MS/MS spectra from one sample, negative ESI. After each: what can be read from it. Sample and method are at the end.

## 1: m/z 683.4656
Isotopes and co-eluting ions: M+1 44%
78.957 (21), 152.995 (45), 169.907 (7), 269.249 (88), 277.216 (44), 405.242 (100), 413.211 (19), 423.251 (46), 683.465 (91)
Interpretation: Head-group and chain ions give phosphatidic acid: PA 17:0_18:3, C38H69O8P, [M-H]-. RT 12.6 min. Collision energy 21.5.
Fragment ions: 269.249 C17H33O2-; 405.242 C20H38O6P-; 423.251 C20H40O7P-; 683.465 C38H68O8P- (precursor)

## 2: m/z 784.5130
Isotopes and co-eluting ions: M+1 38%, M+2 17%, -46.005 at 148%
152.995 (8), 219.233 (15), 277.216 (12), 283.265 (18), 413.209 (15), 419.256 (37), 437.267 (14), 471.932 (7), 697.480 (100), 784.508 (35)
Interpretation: Ion formula C42H75NO10P-; adduct and structure open. Likely class: Glycerophospholipids. RT 12.6 min. Collision energy 21.5.
Fragment ions: 152.995 C3H6O5P-; 413.209 C21H34O6P-; 419.256 C21H40O6P-; 437.267 C21H42O7P-; 697.480 C39H70O8P- (loss of C3H5NO2); 784.508 C42H75NO10P- (precursor)

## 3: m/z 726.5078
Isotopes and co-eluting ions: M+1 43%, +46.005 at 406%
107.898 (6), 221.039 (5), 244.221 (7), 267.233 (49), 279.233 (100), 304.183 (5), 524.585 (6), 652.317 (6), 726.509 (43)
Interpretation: Likely formula C40H74NO8P ([M-H]-, ion C40H73NO8P-). RT 12.6 min. Collision energy 21.5.
Fragment ions: 267.233 C17H31O2-; 279.233 C18H31O2-; 726.509 C40H73NO8P- (precursor)

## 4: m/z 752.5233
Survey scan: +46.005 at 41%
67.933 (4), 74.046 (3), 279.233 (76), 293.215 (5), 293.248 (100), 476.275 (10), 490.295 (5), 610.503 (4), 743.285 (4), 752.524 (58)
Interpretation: Likely formula C42H76NO8P ([M-H]-, ion C42H75NO8P-). RT 12.7 min. Collision energy 21.5.
Fragment ions: 279.233 C18H31O2-; 293.248 C19H33O2-; 490.295 C24H45NO7P-; 752.524 C42H75NO8P- (precursor)

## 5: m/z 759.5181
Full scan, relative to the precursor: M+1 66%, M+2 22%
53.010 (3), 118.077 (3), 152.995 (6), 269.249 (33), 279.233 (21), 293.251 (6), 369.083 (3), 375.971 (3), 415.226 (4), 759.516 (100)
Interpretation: Head-group and chain ions give phosphatidylglycerol (or its isomer BMP): PG 17:0_18:2, C41H77O10P, [M-H]-. Double-bond positions are not determined. RT 12.7 min. Collision energy 21.5.
Fragment ions: 152.995 C3H6O5P-; 269.249 C17H33O2-; 279.233 C18H31O2-; 415.226 C21H36O6P-; 759.516 C41H76O10P- (precursor)

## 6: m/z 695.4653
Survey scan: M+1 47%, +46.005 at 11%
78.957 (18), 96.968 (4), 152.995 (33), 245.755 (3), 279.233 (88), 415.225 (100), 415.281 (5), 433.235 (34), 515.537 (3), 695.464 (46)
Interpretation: Head-group and chain ions give phosphatidic acid: PA 18:2_18:2, C39H69O8P, [M-H]-. RT 12.7 min. Collision energy 21.5.
Fragment ions: 152.995 C3H6O5P-; 279.233 C18H31O2-; 415.225 C21H36O6P-; 415.281 C19H44O7P-; 433.235 C21H38O7P-; 695.464 C39H68O8P- (precursor)

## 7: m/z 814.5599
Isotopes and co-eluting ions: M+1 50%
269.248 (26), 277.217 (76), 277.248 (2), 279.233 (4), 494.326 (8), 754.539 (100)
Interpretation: [M+HCOO]- of PC 17:0_18:3, C43H80NO8P (rule-based lipid annotation). RT 12.7 min. Collision energy 21.5.
Fragment ions: 269.248 C17H33O2-; 277.217 C18H29O2-; 494.326 C24H49NO7P-; 754.539 C42H77NO8P- (loss of C2H4O2)

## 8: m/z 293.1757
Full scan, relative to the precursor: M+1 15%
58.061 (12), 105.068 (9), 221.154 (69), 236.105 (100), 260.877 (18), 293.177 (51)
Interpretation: Likely formula C17H26O4 ([M-H]-, ion C17H25O4-). RT 12.8 min. Collision energy 21.5.
Fragment ions: 221.154 C14H21O2- (loss of C3H4O2); 236.105 C13H16O4-•; 293.177 C17H25O4- (precursor)
Possible structures for C17H26O4 [M-H]- (probability): 0.36 CC(C)(C)C1=CC(O)(CCC(=O)O)C=C(C(C)(C)C)C1=O; 0.04 CCOC(=O)C1=CC(O)(C(C)(C)C)C(=O)C(C(C)(C)C)=C1; 0.04 (3,5-ditert-butyl-4-hydroxyphenyl) 3-hydroxypropanoate, CC(C)(C)c1cc(OC(=O)CCO)cc(C(C)(C)C)c1O; 0.56 not listed

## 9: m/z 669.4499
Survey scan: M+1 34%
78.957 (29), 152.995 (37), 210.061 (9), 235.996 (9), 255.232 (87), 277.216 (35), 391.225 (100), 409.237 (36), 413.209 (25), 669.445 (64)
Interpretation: Level 3: PA 16:0_18:3 | C37H67O8P | [M-H]-. RT 12.8 min. Collision energy 21.5.
Fragment ions: 255.232 C16H31O2-; 277.216 C18H29O2-; 391.225 C19H36O6P-; 413.209 C21H34O6P-; 669.445 C37H66O8P- (precursor)

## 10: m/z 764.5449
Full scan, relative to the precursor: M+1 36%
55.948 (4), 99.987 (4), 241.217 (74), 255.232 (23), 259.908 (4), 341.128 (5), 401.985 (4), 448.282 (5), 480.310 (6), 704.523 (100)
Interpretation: Level 3: PC 15:0_16:0 | C39H78NO8P | [M+HCOO]-. RT 13.0 min. Collision energy 21.5.
Fragment ions: 241.217 C15H29O2-; 255.232 C16H31O2-; 448.282 C22H43NO6P-; 480.310 C23H47NO7P-; 704.523 C38H75NO8P- (loss of C2H4O2)

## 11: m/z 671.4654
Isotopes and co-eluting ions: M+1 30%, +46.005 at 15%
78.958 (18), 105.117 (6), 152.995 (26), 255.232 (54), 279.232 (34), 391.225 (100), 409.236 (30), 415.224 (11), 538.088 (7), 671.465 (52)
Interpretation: phosphatidic acid; PA 16:0_18:2; C37H69O8P; [M-H]-. RT 13.0 min. Collision energy 21.5.
Fragment ions: 152.995 C3H6O5P-; 255.232 C16H31O2-; 279.232 C18H31O2-; 391.225 C19H36O6P-; 409.236 C19H38O7P-; 415.224 C21H36O6P-; 671.465 C37H68O8P- (precursor)

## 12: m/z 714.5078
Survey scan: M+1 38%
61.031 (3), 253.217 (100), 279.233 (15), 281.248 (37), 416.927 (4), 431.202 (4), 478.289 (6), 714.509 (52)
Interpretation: Likely formula C39H74NO8P ([M-H]-, ion C39H73NO8P-). Likely class: Glycerophospholipids. RT 13.0 min. Collision energy 21.5.
Fragment ions: 253.217 C16H29O2-; 279.233 C18H31O2-; 281.248 C18H33O2-; 714.509 C39H73NO8P- (precursor)

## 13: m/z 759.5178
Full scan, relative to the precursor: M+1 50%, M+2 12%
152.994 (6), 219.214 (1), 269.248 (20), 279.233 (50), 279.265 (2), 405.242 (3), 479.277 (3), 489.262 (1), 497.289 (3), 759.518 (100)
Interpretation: Fragments are those of a phosphatidylglycerol (or its isomer BMP). Mass fits PG 17:0_18:2, C41H77O10P, as [M-H]-. RT 13.0 min. Collision energy 21.5.
Fragment ions: 269.248 C17H33O2-; 279.233 C18H31O2-; 405.242 C27H33O3-; 479.277 C23H44O8P-; 497.289 C23H46O9P-; 759.518 C41H76O10P- (precursor)

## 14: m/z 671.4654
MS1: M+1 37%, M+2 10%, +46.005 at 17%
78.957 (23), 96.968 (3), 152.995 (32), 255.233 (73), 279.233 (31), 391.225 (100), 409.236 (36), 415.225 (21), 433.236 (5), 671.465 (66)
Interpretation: [M-H]- of PA 16:0_18:2, C37H69O8P (rule-based lipid annotation). RT 13.1 min. Collision energy 21.5.
Fragment ions: 255.233 C16H31O2-; 279.233 C18H31O2-; 391.225 C19H36O6P-; 409.236 C19H38O7P-; 415.225 C21H36O6P-; 433.236 C21H38O7P-; 671.465 C37H68O8P- (precursor)

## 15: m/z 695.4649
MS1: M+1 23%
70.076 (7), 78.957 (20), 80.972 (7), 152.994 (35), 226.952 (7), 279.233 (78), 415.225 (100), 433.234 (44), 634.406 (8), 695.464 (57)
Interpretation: [M-H]- of PA 18:2_18:2, C39H69O8P (rule-based lipid annotation). RT 13.2 min. Collision energy 21.5.
Fragment ions: 279.233 C18H31O2-; 415.225 C21H36O6P-; 695.464 C39H68O8P- (precursor)

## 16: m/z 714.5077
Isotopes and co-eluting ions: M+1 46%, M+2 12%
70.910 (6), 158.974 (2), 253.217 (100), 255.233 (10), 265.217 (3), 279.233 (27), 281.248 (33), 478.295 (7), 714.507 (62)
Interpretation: Likely formula C39H74NO8P ([M-H]-, ion C39H73NO8P-). Likely class: Glycerophospholipids. RT 13.2 min. Collision energy 21.5.
Fragment ions: 253.217 C16H29O2-; 255.233 C16H31O2-; 279.233 C18H31O2-; 281.248 C18H33O2-; 714.507 C39H73NO8P- (precursor)

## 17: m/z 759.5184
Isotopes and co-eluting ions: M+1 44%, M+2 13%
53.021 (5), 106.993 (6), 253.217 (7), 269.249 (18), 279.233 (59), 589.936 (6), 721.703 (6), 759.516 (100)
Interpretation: Likely formula C41H77O10P ([M-H]-, ion C41H76O10P-). Likely class: Glycerophospholipids. RT 13.3 min. Collision energy 21.5.
Fragment ions: 253.217 C16H29O2-; 269.249 C17H33O2-; 279.233 C18H31O2-; 759.516 C41H76O10P- (precursor)

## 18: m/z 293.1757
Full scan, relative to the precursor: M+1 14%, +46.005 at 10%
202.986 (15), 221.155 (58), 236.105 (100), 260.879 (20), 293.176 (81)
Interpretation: Likely formula C17H26O4 ([M-H]-, ion C17H25O4-). RT 13.3 min. Collision energy 21.5.
Fragment ions: 221.155 C14H21O2- (loss of C3H4O2); 236.105 C13H16O4-•; 293.176 C17H25O4- (precursor)
Possible structures for C17H26O4 [M-H]- (probability): 0.37 CC(C)(C)C1=CC(O)(CCC(=O)O)C=C(C(C)(C)C)C1=O; 0.04 CCOC(=O)C1=CC(O)(C(C)(C)C)C(=O)C(C(C)(C)C)=C1; 0.04 (3,5-ditert-butyl-4-hydroxyphenyl) 3-hydroxypropanoate, CC(C)(C)c1cc(OC(=O)CCO)cc(C(C)(C)C)c1O; 0.55 not listed

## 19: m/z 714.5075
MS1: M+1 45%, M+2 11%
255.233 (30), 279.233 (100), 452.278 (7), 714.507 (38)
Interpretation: Level 3: PE 16:0_18:2 | C39H74NO8P | [M-H]-. RT 13.4 min. Collision energy 21.5.
Fragment ions: 255.233 C16H31O2-; 279.233 C18H31O2-; 452.278 C21H43NO7P-; 714.507 C39H73NO8P- (precursor)

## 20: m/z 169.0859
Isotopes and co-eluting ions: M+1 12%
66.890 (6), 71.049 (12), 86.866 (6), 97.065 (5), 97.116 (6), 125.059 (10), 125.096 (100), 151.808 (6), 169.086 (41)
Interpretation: No confident match or formula. RT 13.4 min. Collision energy 21.5.

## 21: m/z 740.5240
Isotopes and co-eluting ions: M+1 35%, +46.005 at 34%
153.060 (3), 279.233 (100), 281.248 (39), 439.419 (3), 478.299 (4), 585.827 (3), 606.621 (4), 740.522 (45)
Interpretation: Likely formula C41H76NO8P ([M-H]-, ion C41H75NO8P-). Likely class: Glycerophospholipids. RT 13.5 min. Collision energy 21.5.
Fragment ions: 279.233 C18H31O2-; 281.248 C18H33O2-; 740.522 C41H75NO8P- (precursor)

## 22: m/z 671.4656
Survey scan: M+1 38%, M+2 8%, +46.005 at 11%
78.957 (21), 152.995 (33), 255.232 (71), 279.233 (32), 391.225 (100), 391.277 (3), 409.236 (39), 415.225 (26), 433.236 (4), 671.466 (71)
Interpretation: Fragments are those of a phosphatidic acid. Mass fits PA 16:0_18:2, C37H69O8P, as [M-H]-. RT 13.5 min. Collision energy 21.5.
Fragment ions: 152.995 C3H6O5P-; 255.232 C16H31O2-; 279.233 C18H31O2-; 391.225 C19H36O6P-; 409.236 C19H38O7P-; 415.225 C21H36O6P-; 671.466 C37H68O8P- (precursor)

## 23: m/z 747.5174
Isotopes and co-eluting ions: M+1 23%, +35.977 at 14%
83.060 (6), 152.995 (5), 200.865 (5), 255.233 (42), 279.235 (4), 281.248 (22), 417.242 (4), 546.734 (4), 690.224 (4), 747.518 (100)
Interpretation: [M-H]- of PG 16:0_18:1, C40H77O10P (rule-based lipid annotation). RT 13.5 min. Collision energy 21.5.
Fragment ions: 255.233 C16H31O2-; 281.248 C18H33O2-; 747.518 C40H76O10P- (precursor)

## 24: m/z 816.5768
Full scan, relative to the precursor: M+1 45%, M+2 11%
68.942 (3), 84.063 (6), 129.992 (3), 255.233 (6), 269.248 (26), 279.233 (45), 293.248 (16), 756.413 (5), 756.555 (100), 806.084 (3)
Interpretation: PC 17:0_18:2, C43H82NO8P, [M+HCOO]-; phosphatidylcholine by its class-specific fragments. RT 13.5 min. Collision energy 21.5.
Fragment ions: 255.233 C16H31O2-; 269.248 C17H33O2-; 279.233 C18H31O2-; 293.248 C19H33O2-; 756.555 C42H79NO8P- (loss of C2H4O2)

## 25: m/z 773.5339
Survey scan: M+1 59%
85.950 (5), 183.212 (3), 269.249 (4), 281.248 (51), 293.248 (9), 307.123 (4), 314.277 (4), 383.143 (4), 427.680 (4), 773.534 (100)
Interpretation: Level 3: PG 18:1_18:1 | C42H79O10P | [M-H]-. RT 13.6 min. Collision energy 21.5.
Fragment ions: 183.212 C13H27-; 269.249 C17H33O2-; 281.248 C18H33O2-; 293.248 C19H33O2-; 773.534 C42H78O10P- (precursor)

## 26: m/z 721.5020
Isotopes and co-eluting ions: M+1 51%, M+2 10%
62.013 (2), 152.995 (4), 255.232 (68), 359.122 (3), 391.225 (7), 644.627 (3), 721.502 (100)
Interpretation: Lipid: PG 16:0_16:0 (C38H75O10P, [M-H]-). Branching and the place of the chain on the backbone are not determined. RT 13.6 min. Collision energy 21.5.
Fragment ions: 152.995 C3H6O5P-; 255.232 C16H31O2-; 391.225 C19H36O6P-; 721.502 C38H74O10P- (precursor)

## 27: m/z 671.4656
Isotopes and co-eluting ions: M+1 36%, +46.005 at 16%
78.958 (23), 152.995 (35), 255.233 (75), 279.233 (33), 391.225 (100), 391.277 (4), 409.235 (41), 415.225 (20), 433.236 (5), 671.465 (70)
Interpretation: PA 16:0_18:2, C37H69O8P, [M-H]-; phosphatidic acid by its class-specific fragments. RT 13.7 min. Collision energy 21.5.
Fragment ions: 255.233 C16H31O2-; 279.233 C18H31O2-; 391.225 C19H36O6P-; 409.235 C19H38O7P-; 415.225 C21H36O6P-; 433.236 C21H38O7P-; 671.465 C37H68O8P- (precursor)

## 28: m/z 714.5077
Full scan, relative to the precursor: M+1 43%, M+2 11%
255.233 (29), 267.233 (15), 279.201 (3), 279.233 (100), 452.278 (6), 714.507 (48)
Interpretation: Likely formula C39H74NO8P ([M-H]-, ion C39H73NO8P-). Likely class: Glycerophospholipids. RT 13.7 min. Collision energy 21.5.
Fragment ions: 255.233 C16H31O2-; 267.233 C17H31O2-; 279.233 C18H31O2-; 452.278 C21H43NO7P-; 714.507 C39H73NO8P- (precursor)

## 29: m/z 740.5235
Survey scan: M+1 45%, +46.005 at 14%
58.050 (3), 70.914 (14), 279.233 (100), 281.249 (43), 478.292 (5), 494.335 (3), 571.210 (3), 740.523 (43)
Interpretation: Likely formula C41H76NO8P ([M-H]-, ion C41H75NO8P-). Likely class: Glycerophospholipids. RT 13.8 min. Collision energy 21.5.
Fragment ions: 279.233 C18H31O2-; 281.249 C18H33O2-; 478.292 C23H45NO7P-; 740.523 C41H75NO8P- (precursor)

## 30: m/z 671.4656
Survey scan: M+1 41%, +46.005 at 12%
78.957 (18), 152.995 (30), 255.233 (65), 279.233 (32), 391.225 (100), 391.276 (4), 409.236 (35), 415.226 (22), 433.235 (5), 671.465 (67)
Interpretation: Level 3: PA 16:0_18:2 | C37H69O8P | [M-H]-. RT 13.8 min. Collision energy 21.5.
Fragment ions: 152.995 C3H6O5P-; 255.233 C16H31O2-; 279.233 C18H31O2-; 391.225 C19H36O6P-; 409.236 C19H38O7P-; 415.226 C21H36O6P-; 433.235 C21H38O7P-; 671.465 C37H68O8P- (precursor)

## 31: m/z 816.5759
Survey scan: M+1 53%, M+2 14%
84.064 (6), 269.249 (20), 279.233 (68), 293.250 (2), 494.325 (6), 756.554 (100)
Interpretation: [M+HCOO]- of PC 17:0_18:2, C43H82NO8P (rule-based lipid annotation). RT 13.9 min. Collision energy 21.5.
Fragment ions: 269.249 C17H33O2-; 279.233 C18H31O2-; 494.325 C24H49NO7P-; 756.554 C42H79NO8P- (loss of C2H4O2)

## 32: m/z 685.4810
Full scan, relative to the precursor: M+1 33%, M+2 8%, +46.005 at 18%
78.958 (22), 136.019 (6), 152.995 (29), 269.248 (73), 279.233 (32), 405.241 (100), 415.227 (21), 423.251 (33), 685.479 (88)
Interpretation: Head-group and chain ions give phosphatidic acid: PA 17:0_18:2, C38H71O8P, [M-H]-. RT 13.9 min. Collision energy 21.5.
Fragment ions: 152.995 C3H6O5P-; 269.248 C17H33O2-; 279.233 C18H31O2-; 405.241 C20H38O6P-; 423.251 C20H40O7P-; 685.479 C38H70O8P- (precursor)

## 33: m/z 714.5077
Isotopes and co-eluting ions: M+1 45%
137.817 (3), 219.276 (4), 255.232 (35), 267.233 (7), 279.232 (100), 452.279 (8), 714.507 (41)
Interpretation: Likely formula C39H74NO8P ([M-H]-, ion C39H73NO8P-). Likely class: Glycerophospholipids. RT 13.9 min. Collision energy 21.5.
Fragment ions: 255.232 C16H31O2-; 267.233 C17H31O2-; 279.232 C18H31O2-; 714.507 C39H73NO8P- (precursor)

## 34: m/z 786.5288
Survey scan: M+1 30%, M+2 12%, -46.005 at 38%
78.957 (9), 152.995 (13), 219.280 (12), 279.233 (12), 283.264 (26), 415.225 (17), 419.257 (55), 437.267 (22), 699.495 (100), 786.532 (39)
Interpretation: Lipid: PS 18:0_18:2 (C42H78NO10P, [M-H]-). Chain lengths come from the fragments; sn-positions and double-bond positions are open. RT 13.9 min. Collision energy 21.5.
Fragment ions: 152.995 C3H6O5P-; 279.233 C18H31O2-; 283.264 C18H35O2-; 415.225 C21H36O6P-; 419.257 C21H40O6P-; 437.267 C21H42O7P-; 699.495 C39H72O8P- (loss of C3H5NO2); 786.532 C42H77NO10P- (precursor)

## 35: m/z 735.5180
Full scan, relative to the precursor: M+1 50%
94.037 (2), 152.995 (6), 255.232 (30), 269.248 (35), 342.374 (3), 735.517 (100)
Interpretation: Level 3: PG 16:0_17:0 | C39H77O10P | [M-H]-. RT 14.0 min. Collision energy 21.5.
Fragment ions: 152.995 C3H6O5P-; 255.232 C16H31O2-; 269.248 C17H33O2-; 735.517 C39H76O10P- (precursor)

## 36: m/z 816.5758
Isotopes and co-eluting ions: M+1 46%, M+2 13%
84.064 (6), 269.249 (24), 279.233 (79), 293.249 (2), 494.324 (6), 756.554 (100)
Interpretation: Lipid: PC 17:0_18:2 (C43H82NO8P, [M+HCOO]-). RT 14.0 min. Collision energy 21.5.
Fragment ions: 269.249 C17H33O2-; 279.233 C18H31O2-; 494.324 C24H49NO7P-; 756.554 C42H79NO8P- (loss of C2H4O2)

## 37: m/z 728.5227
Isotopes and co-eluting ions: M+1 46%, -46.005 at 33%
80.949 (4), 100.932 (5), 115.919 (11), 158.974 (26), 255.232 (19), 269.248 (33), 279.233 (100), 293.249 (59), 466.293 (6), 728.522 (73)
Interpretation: [M-H]- of PE 35:2, C40H76NO8P (rule-based lipid annotation). RT 14.0 min. Collision energy 21.5.
Fragment ions: 255.232 C16H31O2-; 269.248 C17H33O2-; 279.233 C18H31O2-; 293.249 C19H33O2-; 466.293 C22H45NO7P-; 728.522 C40H75NO8P- (precursor)

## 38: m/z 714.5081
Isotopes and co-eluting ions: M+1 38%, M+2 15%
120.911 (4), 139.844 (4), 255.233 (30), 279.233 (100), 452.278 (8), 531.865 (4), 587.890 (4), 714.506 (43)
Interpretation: Likely formula C39H74NO8P ([M-H]-, ion C39H73NO8P-). Likely class: Glycerophospholipids. RT 14.1 min. Collision energy 21.5.
Fragment ions: 255.233 C16H31O2-; 279.233 C18H31O2-; 452.278 C21H43NO7P-; 714.506 C39H73NO8P- (precursor)

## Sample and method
Organism or sample type: Solanum lycopersicum
Instrument: Thermo Q Exactive Plus Orbitrap
Method: C30 reversed phase, negative mode
Extract: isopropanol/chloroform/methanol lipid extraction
Strain: Moneymaker
Material: roots
Treatment: control (no waterlogging)
This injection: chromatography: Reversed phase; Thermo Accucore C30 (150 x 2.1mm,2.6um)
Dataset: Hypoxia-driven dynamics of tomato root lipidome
